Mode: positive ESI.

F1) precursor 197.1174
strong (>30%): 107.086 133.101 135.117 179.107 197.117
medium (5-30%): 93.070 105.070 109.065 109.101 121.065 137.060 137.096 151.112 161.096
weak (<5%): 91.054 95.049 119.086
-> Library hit: Loliolide; C11H16O3; [M+H]+; CC1(C)CC(O)CC2(C)OC(=O)C=C12. Regioisomers cannot be ruled out by MS2. Retention 5.0 min.
Peak assignments: m/z 197.117 precursor; m/z 179.107 C11H15O2+; m/z 161.096 C11H13O+; m/z 151.112 C10H15O+; m/z 137.096 C9H13O+; m/z 137.060 C8H9O2+; m/z 135.117 C10H15+; m/z 133.101 C10H13+; m/z 121.065 C8H9O+; m/z 119.086 C9H11+; m/z 109.101 C8H13+; m/z 109.065 C7H9O+; m/z 107.086 C8H11+; m/z 105.070 C8H9+; m/z 95.049 C6H7O+; m/z 93.070 C7H9+; m/z 91.054 C7H7+

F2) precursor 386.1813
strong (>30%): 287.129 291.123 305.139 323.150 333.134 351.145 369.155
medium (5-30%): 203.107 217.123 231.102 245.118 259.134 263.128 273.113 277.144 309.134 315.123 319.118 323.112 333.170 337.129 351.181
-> Ion C18H28NO8+, likely [M+NH4]+ of C18H24O8; structure open. Retention 5.1 min.
Peak assignments: m/z 369.155 C18H25O8+; m/z 351.145 C18H23O7+; m/z 337.129 C17H21O7+; m/z 333.134 C18H21O6+; m/z 323.150 C17H23O6+; m/z 323.112 C16H19O7+; m/z 319.118 C17H19O6+; m/z 315.123 C18H19O5+; m/z 309.134 C16H21O6+; m/z 305.139 C17H21O5+; m/z 291.123 C16H19O5+; m/z 287.129 C17H19O4+; m/z 277.144 C16H21O4+; m/z 273.113 C16H17O4+; m/z 263.128 C15H19O4+; m/z 259.134 C16H19O3+; m/z 245.118 C15H17O3+; m/z 217.123 C14H17O2+; m/z 203.107 C13H15O2+

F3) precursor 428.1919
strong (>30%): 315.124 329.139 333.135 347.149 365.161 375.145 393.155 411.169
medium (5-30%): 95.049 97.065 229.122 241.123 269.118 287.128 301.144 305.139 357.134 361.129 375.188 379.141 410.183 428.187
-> Composition C20H30NO9+; not identified further. Retention 5.1 min.
Peak assignments: m/z 428.187 precursor; m/z 410.183 C20H28NO8+; m/z 393.155 C20H25O8+; m/z 375.188 C17H29NO8+•; m/z 375.145 C20H23O7+; m/z 365.161 C19H25O7+; m/z 361.129 C19H21O7+; m/z 357.134 C20H21O6+; m/z 347.149 C19H23O6+; m/z 333.135 C18H21O6+; m/z 329.139 C19H21O5+; m/z 315.124 C18H19O5+; m/z 305.139 C17H21O5+; m/z 301.144 C18H21O4+; m/z 287.128 C17H19O4+; m/z 269.118 C17H17O3+; m/z 229.122 C15H17O2+; m/z 97.065 C6H9O+; m/z 95.049 C6H7O+

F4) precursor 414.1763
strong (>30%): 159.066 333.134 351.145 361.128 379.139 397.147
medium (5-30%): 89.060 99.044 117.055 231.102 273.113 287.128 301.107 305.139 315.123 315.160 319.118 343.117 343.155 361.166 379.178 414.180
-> Composition C19H28NO9+; not identified further. Retention 4.8 min.
Peak assignments: m/z 414.180 precursor; m/z 379.139 C19H23O8+; m/z 361.128 C19H21O7+; m/z 351.145 C18H23O7+; m/z 343.117 C19H19O6+; m/z 333.134 C18H21O6+; m/z 319.118 C17H19O6+; m/z 315.123 C18H19O5+; m/z 305.139 C17H21O5+; m/z 301.107 C17H17O5+; m/z 287.128 C17H19O4+; m/z 273.113 C16H17O4+; m/z 231.102 C14H15O3+; m/z 159.066 C7H11O4+; m/z 117.055 C5H9O3+; m/z 99.044 C5H7O2+; m/z 89.060 C4H9O2+

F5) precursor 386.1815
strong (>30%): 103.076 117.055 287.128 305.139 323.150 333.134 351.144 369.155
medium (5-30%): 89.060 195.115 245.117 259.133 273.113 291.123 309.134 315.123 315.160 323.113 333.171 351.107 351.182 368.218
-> Ion C18H28NO8+, likely [M+NH4]+ of C18H24O8; structure open. Retention 4.8 min.
Peak assignments: m/z 369.155 C18H25O8+; m/z 351.144 C18H23O7+; m/z 333.134 C18H21O6+; m/z 323.150 C17H23O6+; m/z 323.113 C16H19O7+; m/z 315.123 C18H19O5+; m/z 309.134 C16H21O6+; m/z 305.139 C17H21O5+; m/z 291.123 C16H19O5+; m/z 287.128 C17H19O4+; m/z 273.113 C16H17O4+; m/z 259.133 C16H19O3+; m/z 245.117 C15H17O3+; m/z 117.055 C5H9O3+; m/z 103.076 C5H11O2+; m/z 89.060 C4H9O2+

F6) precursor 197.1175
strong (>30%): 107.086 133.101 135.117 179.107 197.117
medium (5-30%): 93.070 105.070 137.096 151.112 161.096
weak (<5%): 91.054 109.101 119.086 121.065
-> [M+H]+, C11H16O3, CC12CC(O)CC(C)(C)C1=CC(=O)O2, Loliolide [level 2] Regioisomers cannot be ruled out by MS2. Retention 4.9 min.
Peak assignments: m/z 197.117 precursor; m/z 179.107 C11H15O2+; m/z 161.096 C11H13O+; m/z 151.112 C10H15O+; m/z 137.096 C9H13O+; m/z 135.117 C10H15+; m/z 133.101 C10H13+; m/z 121.065 C8H9O+; m/z 119.086 C9H11+; m/z 109.101 C8H13+; m/z 107.086 C8H11+; m/z 105.070 C8H9+; m/z 93.070 C7H9+; m/z 91.054 C7H7+

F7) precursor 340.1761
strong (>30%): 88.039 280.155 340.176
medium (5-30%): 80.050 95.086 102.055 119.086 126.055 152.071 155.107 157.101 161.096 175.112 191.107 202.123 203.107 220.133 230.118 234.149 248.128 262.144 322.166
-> Ion C17H26NO6+, likely [M+H]+ of C17H25NO6; structure open. Retention 4.8 min.
Peak assignments: m/z 340.176 precursor; m/z 322.166 C17H24NO5+; m/z 280.155 C15H22NO4+; m/z 262.144 C15H20NO3+; m/z 248.128 C14H18NO3+; m/z 234.149 C14H20NO2+; m/z 230.118 C14H16NO2+; m/z 220.133 C13H18NO2+; m/z 203.107 C13H15O2+; m/z 202.123 C13H16NO+; m/z 191.107 C12H15O2+; m/z 175.112 C12H15O+; m/z 161.096 C11H13O+; m/z 157.101 C12H13+; m/z 155.107 C9H15O2+; m/z 152.071 C8H10NO2+; m/z 126.055 C6H8NO2+; m/z 119.086 C9H11+; m/z 102.055 C4H8NO2+; m/z 95.086 C7H11+; m/z 88.039 C3H6NO2+; m/z 80.050 C5H6N+

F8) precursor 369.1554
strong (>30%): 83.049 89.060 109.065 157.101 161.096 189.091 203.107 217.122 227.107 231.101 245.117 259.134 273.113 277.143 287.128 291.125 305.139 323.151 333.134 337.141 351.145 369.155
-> Ion C18H25O8+, likely [M+H]+ of C18H24O8; structure open. Retention 4.8 min.
Peak assignments: m/z 369.155 precursor; m/z 351.145 C18H23O7+; m/z 333.134 C18H21O6+; m/z 305.139 C17H21O5+; m/z 287.128 C17H19O4+; m/z 277.143 C16H21O4+; m/z 273.113 C16H17O4+; m/z 259.134 C16H19O3+; m/z 245.117 C15H17O3+; m/z 231.101 C14H15O3+; m/z 227.107 C15H15O2+; m/z 217.122 C14H17O2+; m/z 203.107 C13H15O2+; m/z 189.091 C12H13O2+; m/z 161.096 C11H13O+; m/z 157.101 C12H13+; m/z 109.065 C7H9O+; m/z 89.060 C4H9O2+; m/z 83.049 C5H7O+

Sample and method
Source given for the study: environmental samples
Acquired on: Q Exactive
Material: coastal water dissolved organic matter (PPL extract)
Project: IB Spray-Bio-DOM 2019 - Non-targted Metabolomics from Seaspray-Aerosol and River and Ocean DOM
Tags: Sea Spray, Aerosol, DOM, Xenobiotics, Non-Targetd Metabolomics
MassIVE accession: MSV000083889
